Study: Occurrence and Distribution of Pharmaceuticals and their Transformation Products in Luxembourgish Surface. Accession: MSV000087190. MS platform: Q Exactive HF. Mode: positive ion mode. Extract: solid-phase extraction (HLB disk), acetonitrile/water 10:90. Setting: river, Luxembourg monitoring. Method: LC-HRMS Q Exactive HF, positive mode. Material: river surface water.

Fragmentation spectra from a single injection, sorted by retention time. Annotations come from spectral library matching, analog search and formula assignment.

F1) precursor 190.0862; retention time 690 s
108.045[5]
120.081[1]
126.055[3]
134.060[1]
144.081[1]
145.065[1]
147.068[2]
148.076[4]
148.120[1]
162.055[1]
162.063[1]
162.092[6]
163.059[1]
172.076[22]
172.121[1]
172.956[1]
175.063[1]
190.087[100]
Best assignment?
The ion is C11H12NO2+.
Peak assignments: 190.087 precursor; 172.076 C11H10NO+ (loss of H2O); 162.092 C10H12NO+ (loss of CO); 162.055 C9H8NO2+ (loss of C2H4); 148.076 C9H10NO+ (loss of C2H2O); 147.068 C9H9NO+•; 144.081 C10H10N+ (loss of CH2O2); 126.055 C6H8NO2+ (loss of C5H4); 108.045 C6H6NO+ (loss of C5H6O)
Structure candidates for C11H11NO2 [M+H]+, most likely first: Louisianin A, C=CCc1c[nH]c(=O)c2c1C(=O)CC2 7%; 5-(5-hydroxy-2-pyridinyl)hexa-3,5-dien-2-one, C=C(C=CC(C)=O)c1ccc(O)cn1 6%; N-(2-hydroxyphenyl)pent-4-ynamide, C#CCCC(=O)Nc1ccccc1O 5%; 2-azatricyclo[7.3.0.03,7]dodeca-1,3(7)-diene-6,10-dione, O=C1CCC2=C1CC1C(=O)CCC1=N2 5%; 1-(5-hydroxy-1H-indol-3-yl)propan-2-one, CC(=O)Cc1c[nH]c2ccc(O)cc12 4%; not listed 73%

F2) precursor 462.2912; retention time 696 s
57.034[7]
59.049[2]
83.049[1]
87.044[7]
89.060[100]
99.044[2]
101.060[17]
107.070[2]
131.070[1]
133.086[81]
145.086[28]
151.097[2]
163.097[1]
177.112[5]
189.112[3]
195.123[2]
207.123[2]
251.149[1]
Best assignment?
Ion C19H44NO11+, likely [M+NH4]+ of C19H40O11; structure open. Class: Glycerolipids.
Peak assignments: 177.112 C8H17O4+; 145.086 C7H13O3+; 133.086 C6H13O3+; 101.060 C5H9O2+; 89.060 C4H9O2+; 87.044 C4H7O2+; 57.034 C3H5O+
Structure candidates for C19H40O11 [M+NH4]+, most likely first: OCCOCCOCCOCCOCC(O)COCCOCCOCCOCCO (in silico) 6%; OCCOCCOCCOCCOCCOCC(O)COCCOCCOCCO (in silico) 5%; not listed 89%

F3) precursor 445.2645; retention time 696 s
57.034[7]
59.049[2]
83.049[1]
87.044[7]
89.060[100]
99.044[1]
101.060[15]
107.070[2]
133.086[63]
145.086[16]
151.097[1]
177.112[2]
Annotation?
Ion C19H41O11+, likely [M+H]+ of C19H40O11; structure open. Class: Glycerolipids.
Peak assignments: 145.086 C7H13O3+; 133.086 C6H13O3+; 101.060 C5H9O2+; 89.060 C4H9O2+; 87.044 C4H7O2+; 57.034 C3H5O+

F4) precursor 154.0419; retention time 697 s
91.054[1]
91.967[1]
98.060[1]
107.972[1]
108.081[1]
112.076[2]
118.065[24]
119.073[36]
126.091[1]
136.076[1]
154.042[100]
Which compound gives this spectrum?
The ion is C8H9ClN+. May be an in-source fragment.
Peak assignments: 154.042 precursor; 119.073 C8H9N+•; 118.065 C8H8N+ (loss of HCl); 91.054 C7H7+ (loss of CH2ClN)

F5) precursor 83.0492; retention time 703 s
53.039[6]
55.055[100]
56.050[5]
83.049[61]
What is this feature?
The ion is C5H7O+. May be an in-source fragment.
Peak assignments: 83.049 precursor; 55.055 C4H7+ (loss of CO); 53.039 C4H5+ (loss of CH2O)

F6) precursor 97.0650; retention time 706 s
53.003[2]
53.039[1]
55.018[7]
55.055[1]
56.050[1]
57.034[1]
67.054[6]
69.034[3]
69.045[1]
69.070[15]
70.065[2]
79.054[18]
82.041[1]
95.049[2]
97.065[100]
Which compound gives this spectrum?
The ion is C6H9O+. Class: Organooxygen compounds.
Peak assignments: 97.065 precursor; 79.054 C6H7+ (loss of H2O); 69.070 C5H9+ (loss of CO); 69.034 C4H5O+ (loss of C2H4); 67.054 C5H7+ (loss of CH2O); 57.034 C3H5O+ (loss of C3H4); 55.055 C4H7+ (loss of C2H2O); 55.018 C3H3O+ (loss of C3H6); 53.039 C4H5+ (loss of C2H4O); 53.003 C3HO+ (loss of C3H8)

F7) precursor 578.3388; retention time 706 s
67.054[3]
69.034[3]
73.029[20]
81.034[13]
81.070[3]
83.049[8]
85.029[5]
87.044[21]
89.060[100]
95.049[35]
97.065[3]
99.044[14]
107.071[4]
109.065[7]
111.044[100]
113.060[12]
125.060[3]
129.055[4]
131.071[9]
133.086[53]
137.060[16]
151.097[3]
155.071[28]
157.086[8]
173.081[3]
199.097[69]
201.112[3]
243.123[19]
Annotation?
Ion C24H52NO14+, likely [M+NH4]+ of C24H48O14; structure open.
Peak assignments: 243.123 C12H19O5+; 199.097 C10H15O4+; 157.086 C8H13O3+; 155.071 C8H11O3+; 137.060 C8H9O2+; 133.086 C6H13O3+; 131.071 C6H11O3+; 129.055 C6H9O3+; 113.060 C6H9O2+; 111.044 C6H7O2+; 109.065 C7H9O+; 107.071 C4H11O3+; 99.044 C5H7O2+; 95.049 C6H7O+; 89.060 C4H9O2+; 87.044 C4H7O2+; 85.029 C4H5O2+; 83.049 C5H7O+; 81.034 C5H5O+; 73.029 C3H5O2+

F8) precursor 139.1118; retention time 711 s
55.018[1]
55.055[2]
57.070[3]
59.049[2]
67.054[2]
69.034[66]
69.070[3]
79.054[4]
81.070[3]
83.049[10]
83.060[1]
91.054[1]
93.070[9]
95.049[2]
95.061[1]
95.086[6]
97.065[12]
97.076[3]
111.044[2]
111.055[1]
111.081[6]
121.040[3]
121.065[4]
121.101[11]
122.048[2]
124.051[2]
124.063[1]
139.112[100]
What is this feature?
C9H14O, [M+H]+: Isophorone or an isomer (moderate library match). CC1=CC(=O)CC(C)(C)C1.
Peak assignments: 139.112 precursor; 121.101 C9H13+ (loss of H2O); 111.081 C7H11O+ (loss of C2H4); 97.065 C6H9O+ (loss of C3H6); 95.086 C7H11+ (loss of C2H4O); 93.070 C7H9+ (loss of C2H6O); 91.054 C7H7+ (loss of C2H8O); 83.049 C5H7O+ (loss of C4H8); 81.070 C6H9+ (loss of C3H6O); 79.054 C6H7+ (loss of C3H8O); 69.034 C4H5O+ (loss of C5H10); 55.055 C4H7+ (loss of C5H8O)

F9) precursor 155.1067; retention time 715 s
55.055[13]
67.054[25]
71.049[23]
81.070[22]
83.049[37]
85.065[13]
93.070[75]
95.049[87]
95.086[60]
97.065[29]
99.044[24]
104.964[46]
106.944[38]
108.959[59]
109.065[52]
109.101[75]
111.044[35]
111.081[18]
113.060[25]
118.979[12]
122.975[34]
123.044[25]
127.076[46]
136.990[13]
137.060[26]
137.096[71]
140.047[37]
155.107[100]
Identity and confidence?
The ion is C9H15O2+.
Peak assignments: 155.107 precursor; 137.096 C9H13O+ (loss of H2O); 127.076 C7H11O2+ (loss of C2H4); 113.060 C6H9O2+ (loss of C3H6); 111.081 C7H11O+ (loss of C2H4O); 111.044 C6H7O2+ (loss of C3H8); 109.101 C8H13+ (loss of CH2O2); 109.065 C7H9O+ (loss of C2H6O); 99.044 C5H7O2+ (loss of C4H8); 97.065 C6H9O+ (loss of C3H6O); 95.086 C7H11+ (loss of C2H4O2); 95.049 C6H7O+ (loss of C3H8O); 93.070 C7H9+ (loss of C2H6O2); 85.065 C5H9O+ (loss of C4H6O); 83.049 C5H7O+ (loss of C4H8O); 81.070 C6H9+ (loss of C3H6O2); 71.049 C4H7O+ (loss of C5H8O); 67.054 C5H7+ (loss of C4H8O2); 55.055 C4H7+

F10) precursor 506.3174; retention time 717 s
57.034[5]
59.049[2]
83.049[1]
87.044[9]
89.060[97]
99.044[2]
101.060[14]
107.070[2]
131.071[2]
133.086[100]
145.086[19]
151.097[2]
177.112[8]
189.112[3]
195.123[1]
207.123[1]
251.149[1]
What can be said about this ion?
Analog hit: undecaethylene glycol | OCCOCCOCCOCCOCCOCCOCCOCCOCCOCCOCCO | [M+NH4]+ | delta -14.0157 | -CH2. Likely C21H44O12, observed as [M+NH4]+. Probably one CH2 fewer (demethylated form or lower homolog); the site is not known. The link is tentative.
Peak assignments: 207.123 C9H19O5+; 177.112 C8H17O4+; 133.086 C6H13O3+; 131.071 C6H11O3+; 89.060 C4H9O2+; 87.044 C4H7O2+; 59.049 C3H7O+

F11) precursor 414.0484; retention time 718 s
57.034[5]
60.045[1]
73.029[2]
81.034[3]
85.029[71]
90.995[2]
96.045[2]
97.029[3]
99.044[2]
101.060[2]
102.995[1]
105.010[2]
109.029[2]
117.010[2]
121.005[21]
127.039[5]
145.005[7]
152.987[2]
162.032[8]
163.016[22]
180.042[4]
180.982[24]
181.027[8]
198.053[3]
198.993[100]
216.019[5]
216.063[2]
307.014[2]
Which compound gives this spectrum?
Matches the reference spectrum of Sucralose. Formula C12H19Cl3O8, ion [M+NH4]+, structure OCC1OC(OC2(CCl)OC(CCl)C(O)C2O)C(O)C(O)C1Cl. Regioisomers cannot be ruled out by MS2. Compound class: Organic oxygen compounds / Organooxygen compounds.
Peak assignments: 198.993 C6H9Cl2O3+; 180.982 C6H7Cl2O2+; 180.042 C6H11ClNO3+; 163.016 C6H8ClO3+; 162.032 C6H9ClNO2+; 145.005 C6H6ClO2+; 127.039 C6H7O3+; 121.005 C4H6ClO2+; 85.029 C4H5O2+

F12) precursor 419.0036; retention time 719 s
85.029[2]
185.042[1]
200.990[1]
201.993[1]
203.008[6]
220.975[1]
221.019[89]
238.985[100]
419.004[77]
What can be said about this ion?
[M+Na]+ of C12H19Cl3O8: Sucralose, OCC1OC(OC2(CCl)OC(CCl)C(O)C2O)C(O)C(O)C1Cl, or an isomer much like it. Class: Organooxygen compounds.
Peak assignments: 419.004 precursor; 238.985 C6H10Cl2NaO4+; 221.019 C6H11ClNaO5+; 203.008 C6H9ClNaO4+
Structure candidates for C12H19Cl3O8 [M+Na]+, most likely first: Sucralose, OCC1OC(OC2(CCl)OC(CCl)C(O)C2O)C(O)C(O)C1Cl 50%; not listed 50%

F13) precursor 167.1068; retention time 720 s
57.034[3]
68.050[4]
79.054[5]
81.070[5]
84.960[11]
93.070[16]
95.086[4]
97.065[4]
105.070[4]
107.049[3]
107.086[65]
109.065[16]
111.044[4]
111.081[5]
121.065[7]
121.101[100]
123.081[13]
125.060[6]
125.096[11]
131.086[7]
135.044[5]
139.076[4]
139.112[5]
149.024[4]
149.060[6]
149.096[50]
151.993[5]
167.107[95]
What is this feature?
The ion is C10H15O2+. May be an in-source fragment.
Peak assignments: 167.107 precursor; 149.096 C10H13O+ (loss of H2O); 139.112 C9H15O+ (loss of CO); 139.076 C8H11O2+ (loss of C2H4); 131.086 C10H11+ (loss of 2 H2O); 125.096 C8H13O+ (loss of C2H2O); 125.060 C7H9O2+ (loss of C3H6); 123.081 C8H11O+ (loss of C2H4O); 121.101 C9H13+ (loss of CH2O2); 121.065 C8H9O+ (loss of C2H6O); 111.081 C7H11O+ (loss of C3H4O); 109.065 C7H9O+ (loss of C3H6O); 107.086 C8H11+ (loss of C2H4O2); 105.070 C8H9+ (loss of C2H6O2); 97.065 C6H9O+ (loss of C4H6O); 95.086 C7H11+ (loss of C3H4O2); 93.070 C7H9+ (loss of C3H6O2); 81.070 C6H9+ (loss of C4H6O2); 79.054 C6H7+ (loss of C4H8O2)

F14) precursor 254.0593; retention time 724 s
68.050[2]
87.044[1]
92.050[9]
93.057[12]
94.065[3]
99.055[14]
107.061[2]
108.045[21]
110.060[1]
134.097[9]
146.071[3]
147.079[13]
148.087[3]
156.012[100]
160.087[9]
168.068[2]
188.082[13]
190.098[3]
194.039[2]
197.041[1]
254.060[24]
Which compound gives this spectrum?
Ion C10H12N3O3S+, likely [M+H]+ of C10H11N3O3S; structure open. Class: Benzene and substituted derivatives.
Peak assignments: 254.060 precursor; 188.082 C10H10N3O+ (loss of H2O2S); 160.087 C9H10N3+ (loss of CH2O3S); 156.012 C6H6NO2S+ (loss of C4H6N2O); 147.079 C8H9N3+•; 134.097 C9H12N+; 108.045 C6H6NO+; 99.055 C4H7N2O+; 93.057 C6H7N+•; 92.050 C6H6N+

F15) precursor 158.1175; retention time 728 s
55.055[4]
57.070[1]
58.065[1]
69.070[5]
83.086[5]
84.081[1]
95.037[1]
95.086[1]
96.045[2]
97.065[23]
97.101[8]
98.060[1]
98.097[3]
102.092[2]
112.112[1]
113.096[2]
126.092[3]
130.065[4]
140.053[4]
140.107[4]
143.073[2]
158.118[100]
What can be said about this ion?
Ion C8H16NO2+, likely [M+H]+ of C8H15NO2; structure open.
Peak assignments: 158.118 precursor; 140.107 C8H14NO+ (loss of H2O); 126.092 C7H12NO+ (loss of CH4O); 113.096 C7H13O+ (loss of CH3NO); 112.112 C7H14N+ (loss of CH2O2); 102.092 C5H12NO+ (loss of C3H4O); 98.097 C6H12N+ (loss of C2H4O2); 98.060 C5H8NO+ (loss of C3H8O); 97.101 C7H13+ (loss of CH3NO2); 97.065 C6H9O+ (loss of C2H7NO); 96.045 C5H6NO+ (loss of C3H10O); 95.086 C7H11+ (loss of CH5NO2); 83.086 C6H11+ (loss of C2H5NO2); 69.070 C5H9+ (loss of C3H7NO2); 58.065 C3H8N+; 55.055 C4H7+

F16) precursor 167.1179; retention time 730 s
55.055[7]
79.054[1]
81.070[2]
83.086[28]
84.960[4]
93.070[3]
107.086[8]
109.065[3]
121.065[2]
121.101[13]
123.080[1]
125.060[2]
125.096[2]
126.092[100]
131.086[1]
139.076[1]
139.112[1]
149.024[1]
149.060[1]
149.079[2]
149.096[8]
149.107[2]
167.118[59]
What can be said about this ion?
The ion is C9H15N2O+.
Peak assignments: 167.118 precursor; 126.092 C7H12NO+ (loss of C2H3N); 107.086 C8H11+ (loss of CH4N2O); 83.086 C6H11+ (loss of C3H4N2O); 55.055 C4H7+

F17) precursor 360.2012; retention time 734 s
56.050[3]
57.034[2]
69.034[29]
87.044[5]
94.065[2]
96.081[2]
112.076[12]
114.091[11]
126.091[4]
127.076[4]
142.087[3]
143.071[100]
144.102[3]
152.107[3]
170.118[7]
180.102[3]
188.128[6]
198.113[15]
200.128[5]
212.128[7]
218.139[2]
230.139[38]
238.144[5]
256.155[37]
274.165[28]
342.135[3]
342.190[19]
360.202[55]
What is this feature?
Ion C17H30NO7+, likely [M+H]+ of C17H29NO7; structure open.
Peak assignments: 360.202 precursor; 342.190 C17H28NO6+ (loss of H2O); 274.165 C13H24NO5+ (loss of C4H6O2); 256.155 C13H22NO4+; 238.144 C13H20NO3+; 230.139 C11H20NO4+; 212.128 C11H18NO3+; 200.128 C10H18NO3+; 198.113 C10H16NO3+; 188.128 C9H18NO3+; 170.118 C9H16NO2+; 143.071 C7H11O3+; 114.091 C6H12NO+; 112.076 C6H10NO+; 87.044 C4H7O2+; 69.034 C4H5O+
Structure candidates for C17H29NO7 [M+H]+, most likely first: C=C(C)C(=O)OCC(O)CN(CC(C)O)CC(O)COC(=O)C(=C)C (in silico) 14%; not listed 86%

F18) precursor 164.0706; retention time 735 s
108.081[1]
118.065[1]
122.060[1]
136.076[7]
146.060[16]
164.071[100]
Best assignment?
Ion C9H10NO2+, likely [M+H]+ of C9H9NO2; structure open.
Peak assignments: 164.071 precursor; 146.060 C9H8NO+ (loss of H2O); 136.076 C8H10NO+ (loss of CO); 122.060 C7H8NO+ (loss of C2H2O); 118.065 C8H8N+ (loss of CH2O2)

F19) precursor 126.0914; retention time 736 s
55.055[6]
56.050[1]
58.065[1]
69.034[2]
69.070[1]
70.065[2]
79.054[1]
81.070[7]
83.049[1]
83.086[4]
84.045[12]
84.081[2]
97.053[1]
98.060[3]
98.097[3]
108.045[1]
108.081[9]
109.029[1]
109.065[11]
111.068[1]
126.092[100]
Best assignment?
The ion is C7H12NO+.
Peak assignments: 126.092 precursor; 109.065 C7H9O+ (loss of NH3); 108.081 C7H10N+ (loss of H2O); 98.097 C6H12N+ (loss of CO); 98.060 C5H8NO+ (loss of C2H4); 84.081 C5H10N+ (loss of C2H2O); 84.045 C4H6NO+ (loss of C3H6); 83.086 C6H11+ (loss of HNCO); 83.049 C5H7O+ (loss of C2H5N); 81.070 C6H9+ (loss of CH3NO); 79.054 C6H7+ (loss of CH5NO); 70.065 C4H8N+ (loss of C3H4O); 69.070 C5H9+ (loss of C2H3NO); 69.034 C4H5O+ (loss of C3H7N); 58.065 C3H8N+ (loss of C4H4O); 56.050 C3H6N+ (loss of C4H6O); 55.055 C4H7+ (loss of C3H5NO)

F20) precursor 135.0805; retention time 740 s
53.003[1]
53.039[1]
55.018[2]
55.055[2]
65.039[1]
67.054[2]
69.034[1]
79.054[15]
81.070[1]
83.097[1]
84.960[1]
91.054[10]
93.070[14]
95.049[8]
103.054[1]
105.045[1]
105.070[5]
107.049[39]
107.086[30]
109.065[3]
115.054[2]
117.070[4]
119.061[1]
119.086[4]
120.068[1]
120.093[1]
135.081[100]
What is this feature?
The ion is C9H11O+.
Peak assignments: 135.081 precursor; 117.070 C9H9+ (loss of H2O); 109.065 C7H9O+ (loss of C2H2); 107.086 C8H11+ (loss of CO); 107.049 C7H7O+ (loss of C2H4); 105.070 C8H9+ (loss of CH2O); 95.049 C6H7O+ (loss of C3H4); 93.070 C7H9+ (loss of C2H2O); 91.054 C7H7+ (loss of C2H4O); 79.054 C6H7+ (loss of C3H4O); 67.054 C5H7+ (loss of C4H4O); 55.055 C4H7+ (loss of C5H4O); 55.018 C3H3O+ (loss of C6H8)

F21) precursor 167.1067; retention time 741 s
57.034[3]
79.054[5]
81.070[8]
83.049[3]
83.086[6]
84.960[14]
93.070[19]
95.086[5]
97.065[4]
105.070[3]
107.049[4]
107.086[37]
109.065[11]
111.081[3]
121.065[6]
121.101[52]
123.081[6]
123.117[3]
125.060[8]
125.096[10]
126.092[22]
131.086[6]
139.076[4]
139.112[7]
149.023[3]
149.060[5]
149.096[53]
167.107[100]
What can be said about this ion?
The ion is C10H15O2+.
Peak assignments: 167.107 precursor; 149.096 C10H13O+ (loss of H2O); 139.112 C9H15O+ (loss of CO); 139.076 C8H11O2+ (loss of C2H4); 131.086 C10H11+ (loss of 2 H2O); 125.096 C8H13O+ (loss of C2H2O); 125.060 C7H9O2+ (loss of C3H6); 123.117 C9H15+ (loss of CO2); 123.081 C8H11O+ (loss of C2H4O); 121.101 C9H13+ (loss of CH2O2); 121.065 C8H9O+ (loss of C2H6O); 111.081 C7H11O+ (loss of C3H4O); 109.065 C7H9O+ (loss of C3H6O); 107.086 C8H11+ (loss of C2H4O2); 107.049 C7H7O+ (loss of C3H8O); 105.070 C8H9+ (loss of C2H6O2); 97.065 C6H9O+ (loss of C4H6O); 95.086 C7H11+ (loss of C3H4O2); 93.070 C7H9+ (loss of C3H6O2); 83.086 C6H11+ (loss of C4H4O2); 83.049 C5H7O+ (loss of C5H8O); 81.070 C6H9+ (loss of C4H6O2); 79.054 C6H7+ (loss of C4H8O2); 57.034 C3H5O+

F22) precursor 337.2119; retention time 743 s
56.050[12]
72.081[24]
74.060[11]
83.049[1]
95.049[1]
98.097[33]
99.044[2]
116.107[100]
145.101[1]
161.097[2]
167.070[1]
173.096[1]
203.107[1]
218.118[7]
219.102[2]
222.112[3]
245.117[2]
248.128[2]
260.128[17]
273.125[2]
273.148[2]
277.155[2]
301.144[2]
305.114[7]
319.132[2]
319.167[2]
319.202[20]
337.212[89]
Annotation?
Neutral formula C18H28N2O4 ([M+H]+); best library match Acebutolol, SMILES CCCC(=O)Nc1ccc(OCC(O)CNC(C)C)c(C(C)=O)c1.
Peak assignments: 337.212 precursor; 319.202 C18H27N2O3+ (loss of H2O); 277.155 C15H21N2O3+ (loss of C3H8O); 260.128 C15H18NO3+ (loss of C3H11NO); 248.128 C14H18NO3+ (loss of C4H11NO); 222.112 C12H16NO3+ (*Oc1ccc(NC(=O)CCC)cc1C(C)=O); 218.118 C13H16NO2+; 116.107 C6H14NO+ (*CC(O)CNC(C)C); 98.097 C6H12N+; 74.060 C3H8NO+; 72.081 C4H10N+ (*CNC(C)C); 56.050 C3H6N+
